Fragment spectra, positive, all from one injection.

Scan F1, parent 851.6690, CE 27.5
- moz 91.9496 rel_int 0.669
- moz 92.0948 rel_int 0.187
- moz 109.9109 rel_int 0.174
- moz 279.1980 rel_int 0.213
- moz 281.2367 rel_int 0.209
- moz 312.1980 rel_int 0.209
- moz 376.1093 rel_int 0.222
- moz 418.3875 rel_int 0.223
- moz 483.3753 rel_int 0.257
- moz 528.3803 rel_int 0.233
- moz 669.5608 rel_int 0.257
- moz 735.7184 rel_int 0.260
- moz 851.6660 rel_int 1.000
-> Unassigned. Eluted at 1131 s.

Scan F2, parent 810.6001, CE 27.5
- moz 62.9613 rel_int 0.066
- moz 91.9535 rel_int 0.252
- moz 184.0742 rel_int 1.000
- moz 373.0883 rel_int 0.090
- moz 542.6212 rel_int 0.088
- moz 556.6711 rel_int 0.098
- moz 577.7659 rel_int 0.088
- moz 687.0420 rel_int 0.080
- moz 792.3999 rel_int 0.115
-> Lipid: PC 38:4 (C46H84NO8P, [M+H]+). Only the total of carbons and double bonds is known. Eluted at 1131 s.

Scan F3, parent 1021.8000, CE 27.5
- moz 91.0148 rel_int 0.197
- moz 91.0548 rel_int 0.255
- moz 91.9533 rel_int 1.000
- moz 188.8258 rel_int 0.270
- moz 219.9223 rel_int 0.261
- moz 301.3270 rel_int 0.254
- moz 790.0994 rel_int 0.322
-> No annotation. Eluted at 1137 s.

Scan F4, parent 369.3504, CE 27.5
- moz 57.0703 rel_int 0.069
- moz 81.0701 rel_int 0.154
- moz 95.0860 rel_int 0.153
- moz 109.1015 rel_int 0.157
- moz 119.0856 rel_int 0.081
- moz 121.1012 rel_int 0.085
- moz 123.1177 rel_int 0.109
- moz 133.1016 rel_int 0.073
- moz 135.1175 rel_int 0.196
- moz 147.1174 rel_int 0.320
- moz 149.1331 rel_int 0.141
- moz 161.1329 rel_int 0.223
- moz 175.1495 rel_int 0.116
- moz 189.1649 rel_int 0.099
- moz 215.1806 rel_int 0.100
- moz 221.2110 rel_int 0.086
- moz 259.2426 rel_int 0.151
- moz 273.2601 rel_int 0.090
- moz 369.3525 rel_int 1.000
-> Fragment formulas: 161.1329 C12H17+, 147.1174 C11H15+, 135.1175 C10H15+, 109.1015 C8H13+. The ion is C27H45+. Eluted at 1138 s.

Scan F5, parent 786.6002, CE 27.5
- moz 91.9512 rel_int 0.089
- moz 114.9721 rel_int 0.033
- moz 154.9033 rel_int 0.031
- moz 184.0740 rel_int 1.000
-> The ion is C44H85NO8P+. Likely class: Glycerophospholipids. Eluted at 1140 s.

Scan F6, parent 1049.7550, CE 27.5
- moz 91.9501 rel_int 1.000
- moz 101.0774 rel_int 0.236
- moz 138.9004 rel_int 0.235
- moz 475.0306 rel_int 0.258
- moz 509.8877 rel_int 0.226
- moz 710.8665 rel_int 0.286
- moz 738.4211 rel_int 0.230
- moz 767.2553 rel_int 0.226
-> Unassigned. Eluted at 1149 s.

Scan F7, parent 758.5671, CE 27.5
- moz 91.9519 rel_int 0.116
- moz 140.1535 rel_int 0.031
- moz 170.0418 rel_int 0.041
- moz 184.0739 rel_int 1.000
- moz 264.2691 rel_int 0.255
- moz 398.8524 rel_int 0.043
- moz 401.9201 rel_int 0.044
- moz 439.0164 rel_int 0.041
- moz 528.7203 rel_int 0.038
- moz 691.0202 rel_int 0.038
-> Main product ions: 264.2691 C18H34N+, 184.0739 C5H15NO4P+. phosphatidylcholine; PC 34:2; C42H80NO8P; [M+H]+. Eluted at 1153 s.

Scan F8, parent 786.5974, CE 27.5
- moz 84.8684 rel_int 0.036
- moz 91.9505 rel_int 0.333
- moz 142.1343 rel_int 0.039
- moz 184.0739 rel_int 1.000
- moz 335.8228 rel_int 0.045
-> Lipid: PC 36:2 (C44H84NO8P, [M+H]+). Eluted at 1163 s.

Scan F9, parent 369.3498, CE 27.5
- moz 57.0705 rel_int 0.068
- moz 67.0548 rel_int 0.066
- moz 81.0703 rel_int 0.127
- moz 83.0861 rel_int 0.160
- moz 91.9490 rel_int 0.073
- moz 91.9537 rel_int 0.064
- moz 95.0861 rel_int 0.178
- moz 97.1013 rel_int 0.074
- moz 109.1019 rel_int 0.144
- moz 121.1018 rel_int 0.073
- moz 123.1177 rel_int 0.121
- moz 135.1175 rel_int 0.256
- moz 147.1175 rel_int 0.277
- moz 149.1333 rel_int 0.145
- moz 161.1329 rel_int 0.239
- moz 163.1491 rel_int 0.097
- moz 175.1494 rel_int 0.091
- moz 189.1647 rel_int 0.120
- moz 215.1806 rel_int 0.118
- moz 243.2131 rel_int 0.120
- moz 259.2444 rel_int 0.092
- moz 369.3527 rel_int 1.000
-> Assigned ions: 161.1329 C12H17+, 147.1175 C11H15+, 135.1175 C10H15+, 95.0861 C7H11+. The ion is C27H45+. Likely class: Steroids and steroid derivatives. Eluted at 1164 s.

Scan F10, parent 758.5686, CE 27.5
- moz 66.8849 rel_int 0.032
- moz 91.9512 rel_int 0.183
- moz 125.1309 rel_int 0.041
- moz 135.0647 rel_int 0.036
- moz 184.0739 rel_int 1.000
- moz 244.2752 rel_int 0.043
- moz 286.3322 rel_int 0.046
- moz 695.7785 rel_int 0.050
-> PC 34:2, C42H80NO8P, [M+H]+; phosphatidylcholine by its class-specific fragments. Sum composition; the individual chains are not resolved. Eluted at 1177 s.

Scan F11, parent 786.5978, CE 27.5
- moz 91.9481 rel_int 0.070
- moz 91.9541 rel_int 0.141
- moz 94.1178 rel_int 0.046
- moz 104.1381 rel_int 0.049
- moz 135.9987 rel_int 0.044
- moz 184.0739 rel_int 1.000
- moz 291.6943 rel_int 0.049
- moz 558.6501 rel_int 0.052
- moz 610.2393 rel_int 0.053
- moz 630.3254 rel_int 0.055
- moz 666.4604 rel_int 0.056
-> Fragments are those of a phosphatidylcholine. Mass fits PC 36:2, C44H84NO8P, as [M+H]+. Only the total of carbons and double bonds is known. Eluted at 1188 s.

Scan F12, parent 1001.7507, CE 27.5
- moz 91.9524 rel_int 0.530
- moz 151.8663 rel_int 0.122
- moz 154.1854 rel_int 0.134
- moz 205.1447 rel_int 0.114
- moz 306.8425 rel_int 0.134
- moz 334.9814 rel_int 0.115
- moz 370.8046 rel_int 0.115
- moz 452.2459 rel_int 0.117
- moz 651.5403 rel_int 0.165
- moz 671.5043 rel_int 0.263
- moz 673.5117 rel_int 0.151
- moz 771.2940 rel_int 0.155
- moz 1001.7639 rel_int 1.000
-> Unassigned. Eluted at 1193 s.

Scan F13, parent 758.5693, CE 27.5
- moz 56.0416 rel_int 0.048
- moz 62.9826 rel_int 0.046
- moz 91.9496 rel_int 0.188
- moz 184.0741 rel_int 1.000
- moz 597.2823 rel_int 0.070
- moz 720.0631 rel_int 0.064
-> phosphatidylcholine; PC 34:2; C42H80NO8P; [M+H]+. Eluted at 1210 s.

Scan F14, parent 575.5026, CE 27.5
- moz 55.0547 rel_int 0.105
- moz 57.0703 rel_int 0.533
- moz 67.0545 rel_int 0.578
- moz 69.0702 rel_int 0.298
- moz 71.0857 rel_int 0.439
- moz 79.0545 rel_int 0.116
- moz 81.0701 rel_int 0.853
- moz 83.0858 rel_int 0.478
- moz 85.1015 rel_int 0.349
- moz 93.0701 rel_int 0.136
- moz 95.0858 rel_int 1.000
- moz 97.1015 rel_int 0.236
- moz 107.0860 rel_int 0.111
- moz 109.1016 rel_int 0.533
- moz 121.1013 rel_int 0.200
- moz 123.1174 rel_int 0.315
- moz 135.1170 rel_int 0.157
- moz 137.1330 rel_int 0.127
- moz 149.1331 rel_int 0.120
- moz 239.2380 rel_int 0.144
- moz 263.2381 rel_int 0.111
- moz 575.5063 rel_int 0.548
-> Assigned ions: 95.0858 C7H11+, 81.0701 C6H9+, 67.0545 C5H7+, 57.0703 C4H9+. The ion is C37H67O4+. Eluted at 1236 s.

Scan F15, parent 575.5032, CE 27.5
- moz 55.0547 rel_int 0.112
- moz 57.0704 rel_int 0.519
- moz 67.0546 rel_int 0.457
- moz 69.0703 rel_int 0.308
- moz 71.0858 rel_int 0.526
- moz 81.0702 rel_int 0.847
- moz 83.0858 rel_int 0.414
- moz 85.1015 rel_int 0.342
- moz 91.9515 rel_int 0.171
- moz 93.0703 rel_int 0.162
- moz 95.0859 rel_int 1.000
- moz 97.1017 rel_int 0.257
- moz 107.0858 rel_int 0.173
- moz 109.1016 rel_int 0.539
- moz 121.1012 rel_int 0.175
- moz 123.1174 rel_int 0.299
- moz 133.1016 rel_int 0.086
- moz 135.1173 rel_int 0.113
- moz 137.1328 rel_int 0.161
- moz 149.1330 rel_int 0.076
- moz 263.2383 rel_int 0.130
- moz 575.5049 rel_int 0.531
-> The ion is C37H67O4+. Likely class: Glycerolipids. Eluted at 1260 s.

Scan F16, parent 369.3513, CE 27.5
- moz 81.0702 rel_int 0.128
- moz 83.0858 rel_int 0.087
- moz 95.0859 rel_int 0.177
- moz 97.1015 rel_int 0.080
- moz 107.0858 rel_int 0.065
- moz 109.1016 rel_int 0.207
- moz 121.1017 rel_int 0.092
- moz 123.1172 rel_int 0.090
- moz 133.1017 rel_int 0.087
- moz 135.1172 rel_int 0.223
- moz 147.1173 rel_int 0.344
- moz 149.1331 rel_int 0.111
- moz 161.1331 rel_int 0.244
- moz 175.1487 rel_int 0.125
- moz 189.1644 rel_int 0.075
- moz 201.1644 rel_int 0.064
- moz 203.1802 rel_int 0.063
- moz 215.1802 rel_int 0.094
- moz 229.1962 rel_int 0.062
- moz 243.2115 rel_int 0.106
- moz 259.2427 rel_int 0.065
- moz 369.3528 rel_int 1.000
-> Fragments: 161.1331 C12H17+, 147.1173 C11H15+, 135.1172 C10H15+. The ion is C27H45+. Eluted at 1262 s.

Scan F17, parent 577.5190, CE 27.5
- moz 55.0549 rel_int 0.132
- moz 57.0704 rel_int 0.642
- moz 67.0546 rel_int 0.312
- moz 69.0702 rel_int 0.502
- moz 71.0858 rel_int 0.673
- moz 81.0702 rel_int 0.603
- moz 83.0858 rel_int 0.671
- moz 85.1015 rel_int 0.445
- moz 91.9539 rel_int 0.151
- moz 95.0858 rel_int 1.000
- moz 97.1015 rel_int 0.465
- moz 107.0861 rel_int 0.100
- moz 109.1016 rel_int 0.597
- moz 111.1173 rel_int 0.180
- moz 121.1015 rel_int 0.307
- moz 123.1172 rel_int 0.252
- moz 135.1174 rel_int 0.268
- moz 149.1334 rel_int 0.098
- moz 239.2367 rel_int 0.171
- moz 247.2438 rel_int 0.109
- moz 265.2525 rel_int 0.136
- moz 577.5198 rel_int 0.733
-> Fragment formulas: 95.0858 C7H11+, 71.0858 C5H11+. The ion is C37H69O4+. Likely class: Glycerolipids. Eluted at 1284 s.

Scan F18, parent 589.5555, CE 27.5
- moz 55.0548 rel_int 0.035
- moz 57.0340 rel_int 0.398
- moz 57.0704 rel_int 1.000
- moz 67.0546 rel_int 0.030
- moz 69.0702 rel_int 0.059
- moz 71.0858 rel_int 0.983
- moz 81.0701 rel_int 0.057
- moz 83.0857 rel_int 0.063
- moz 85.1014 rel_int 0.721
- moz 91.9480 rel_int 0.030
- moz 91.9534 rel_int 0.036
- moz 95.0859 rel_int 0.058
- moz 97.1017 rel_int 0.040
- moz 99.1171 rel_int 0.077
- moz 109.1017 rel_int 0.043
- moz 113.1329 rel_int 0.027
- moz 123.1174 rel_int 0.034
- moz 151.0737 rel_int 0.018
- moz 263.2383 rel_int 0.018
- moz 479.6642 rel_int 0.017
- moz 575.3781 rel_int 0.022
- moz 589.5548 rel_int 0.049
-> Fragments: 85.1014 C6H13+, 71.0858 C5H11+, 57.0704 C4H9+. The ion is C39H73O3+. Eluted at 1284 s.

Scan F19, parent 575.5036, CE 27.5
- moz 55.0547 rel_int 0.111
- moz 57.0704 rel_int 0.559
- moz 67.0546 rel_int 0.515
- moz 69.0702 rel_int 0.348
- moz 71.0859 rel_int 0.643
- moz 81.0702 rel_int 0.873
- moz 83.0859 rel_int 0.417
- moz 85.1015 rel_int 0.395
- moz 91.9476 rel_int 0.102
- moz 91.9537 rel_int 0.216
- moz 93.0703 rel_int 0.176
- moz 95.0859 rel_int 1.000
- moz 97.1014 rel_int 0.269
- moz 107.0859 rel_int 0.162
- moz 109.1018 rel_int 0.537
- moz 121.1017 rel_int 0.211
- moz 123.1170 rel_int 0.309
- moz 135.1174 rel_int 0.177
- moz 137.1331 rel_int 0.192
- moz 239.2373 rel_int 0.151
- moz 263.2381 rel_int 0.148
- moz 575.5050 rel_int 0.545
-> Main product ions: 95.0859 C7H11+, 81.0702 C6H9+, 71.0859 C5H11+, 57.0704 C4H9+. The ion is C37H67O4+. Likely class: Glycerolipids. Eluted at 1285 s.

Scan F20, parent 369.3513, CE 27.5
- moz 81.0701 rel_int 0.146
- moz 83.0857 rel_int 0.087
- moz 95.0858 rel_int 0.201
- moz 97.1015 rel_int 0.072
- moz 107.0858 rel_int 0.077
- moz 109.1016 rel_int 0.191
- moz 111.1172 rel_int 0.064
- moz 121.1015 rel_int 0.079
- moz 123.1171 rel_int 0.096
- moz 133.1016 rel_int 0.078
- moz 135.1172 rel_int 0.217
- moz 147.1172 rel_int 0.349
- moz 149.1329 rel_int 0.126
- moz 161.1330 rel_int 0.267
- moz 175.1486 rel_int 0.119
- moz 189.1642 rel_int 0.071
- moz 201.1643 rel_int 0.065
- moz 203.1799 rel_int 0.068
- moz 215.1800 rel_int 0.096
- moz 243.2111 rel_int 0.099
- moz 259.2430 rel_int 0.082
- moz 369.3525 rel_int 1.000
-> Fragments: 161.1330 C12H17+, 147.1172 C11H15+, 135.1172 C10H15+. The ion is C27H45+. Likely class: Steroids and steroid derivatives. Possibly formed in the source. Eluted at 1286 s.

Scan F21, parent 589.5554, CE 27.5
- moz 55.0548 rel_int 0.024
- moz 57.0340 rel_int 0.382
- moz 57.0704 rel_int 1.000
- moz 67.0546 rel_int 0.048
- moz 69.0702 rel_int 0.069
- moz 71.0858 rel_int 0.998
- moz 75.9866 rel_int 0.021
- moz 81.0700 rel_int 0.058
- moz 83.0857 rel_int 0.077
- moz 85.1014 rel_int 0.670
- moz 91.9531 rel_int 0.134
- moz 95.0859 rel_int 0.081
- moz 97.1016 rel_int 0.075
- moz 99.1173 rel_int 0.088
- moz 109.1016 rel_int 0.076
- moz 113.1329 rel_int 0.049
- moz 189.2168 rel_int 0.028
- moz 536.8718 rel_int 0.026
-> Assigned ions: 85.1014 C6H13+, 71.0858 C5H11+, 57.0704 C4H9+. The ion is C39H73O3+. Eluted at 1306 s.

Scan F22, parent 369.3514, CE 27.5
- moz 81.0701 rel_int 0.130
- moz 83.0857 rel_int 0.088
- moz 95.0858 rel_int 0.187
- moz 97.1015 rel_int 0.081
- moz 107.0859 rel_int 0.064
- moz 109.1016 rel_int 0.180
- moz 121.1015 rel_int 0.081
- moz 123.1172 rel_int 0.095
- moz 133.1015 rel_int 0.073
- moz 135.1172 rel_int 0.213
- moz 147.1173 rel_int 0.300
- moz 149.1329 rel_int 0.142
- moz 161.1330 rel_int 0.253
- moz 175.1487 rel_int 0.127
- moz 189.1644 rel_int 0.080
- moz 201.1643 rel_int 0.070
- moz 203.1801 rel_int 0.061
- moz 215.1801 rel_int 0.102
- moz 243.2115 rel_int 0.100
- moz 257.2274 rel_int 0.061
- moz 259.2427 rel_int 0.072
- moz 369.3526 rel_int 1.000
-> Main product ions: 161.1330 C12H17+, 149.1329 C11H17+, 147.1173 C11H15+, 135.1172 C10H15+, 109.1016 C8H13+, 95.0858 C7H11+. The ion is C27H45+. Likely class: Steroids and steroid derivatives. Eluted at 1308 s.

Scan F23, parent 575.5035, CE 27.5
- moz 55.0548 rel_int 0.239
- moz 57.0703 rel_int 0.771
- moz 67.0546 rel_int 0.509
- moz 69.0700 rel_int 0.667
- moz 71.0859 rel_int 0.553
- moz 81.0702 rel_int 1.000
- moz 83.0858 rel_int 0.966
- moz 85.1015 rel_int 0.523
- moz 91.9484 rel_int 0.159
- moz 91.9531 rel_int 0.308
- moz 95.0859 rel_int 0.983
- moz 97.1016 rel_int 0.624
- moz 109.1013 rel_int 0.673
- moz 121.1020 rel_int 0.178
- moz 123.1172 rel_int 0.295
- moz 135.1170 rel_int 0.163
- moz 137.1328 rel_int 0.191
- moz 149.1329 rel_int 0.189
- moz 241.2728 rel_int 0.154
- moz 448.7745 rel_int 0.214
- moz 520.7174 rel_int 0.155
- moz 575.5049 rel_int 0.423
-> Main product ions: 109.1013 C8H13+, 95.0859 C7H11+, 83.0858 C6H11+, 81.0702 C6H9+, 69.0700 C5H9+, 57.0703 C4H9+. Ion C37H67O4+, likely [M+H-H2O]+ of C37H68O5; structure open. Likely class: Glycerolipids. Eluted at 1312 s.

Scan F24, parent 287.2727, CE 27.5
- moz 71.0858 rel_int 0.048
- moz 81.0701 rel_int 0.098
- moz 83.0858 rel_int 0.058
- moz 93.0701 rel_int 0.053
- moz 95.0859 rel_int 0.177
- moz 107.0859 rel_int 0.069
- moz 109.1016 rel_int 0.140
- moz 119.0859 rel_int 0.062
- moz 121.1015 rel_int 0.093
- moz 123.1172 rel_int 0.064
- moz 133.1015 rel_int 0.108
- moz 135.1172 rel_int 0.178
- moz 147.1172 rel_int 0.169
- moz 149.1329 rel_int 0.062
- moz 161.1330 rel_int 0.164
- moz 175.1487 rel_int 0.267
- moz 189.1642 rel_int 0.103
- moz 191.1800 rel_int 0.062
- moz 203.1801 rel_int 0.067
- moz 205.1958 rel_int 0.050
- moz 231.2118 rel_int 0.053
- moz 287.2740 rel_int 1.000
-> Peaks explained: 175.1487 C13H19+, 135.1172 C10H15+. The ion is C21H35+. Eluted at 1314 s.

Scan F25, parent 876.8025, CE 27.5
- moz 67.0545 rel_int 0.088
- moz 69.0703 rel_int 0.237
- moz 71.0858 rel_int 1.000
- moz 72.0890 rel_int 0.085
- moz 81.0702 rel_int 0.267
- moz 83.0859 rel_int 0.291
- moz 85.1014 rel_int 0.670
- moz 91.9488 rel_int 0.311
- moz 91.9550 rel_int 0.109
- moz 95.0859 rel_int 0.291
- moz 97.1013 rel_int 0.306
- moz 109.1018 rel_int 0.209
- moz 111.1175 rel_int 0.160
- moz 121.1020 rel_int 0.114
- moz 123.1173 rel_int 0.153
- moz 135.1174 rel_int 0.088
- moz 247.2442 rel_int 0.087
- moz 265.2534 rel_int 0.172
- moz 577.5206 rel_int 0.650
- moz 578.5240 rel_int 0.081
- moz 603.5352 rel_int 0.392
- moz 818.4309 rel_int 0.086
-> Peaks explained: 603.5352 C39H71O4+, 577.5206 C37H69O4+, 85.1014 C6H13+, 71.0858 C5H11+. [M+NH4]+ of TG 52:2, C55H102O6 (rule-based lipid annotation). Eluted at 1329 s.

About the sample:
Source: Mus musculus
Instrument: Thermo Q Exactive Orbitrap
Material: blood plasma
Medium: control diet
Treatment: vehicle
Sample: diet: ctrl; sample source: Plasma; chromatography: Reversed phase; Thermo Acclaim C30 (150 x 2.1mm,3um)
Study: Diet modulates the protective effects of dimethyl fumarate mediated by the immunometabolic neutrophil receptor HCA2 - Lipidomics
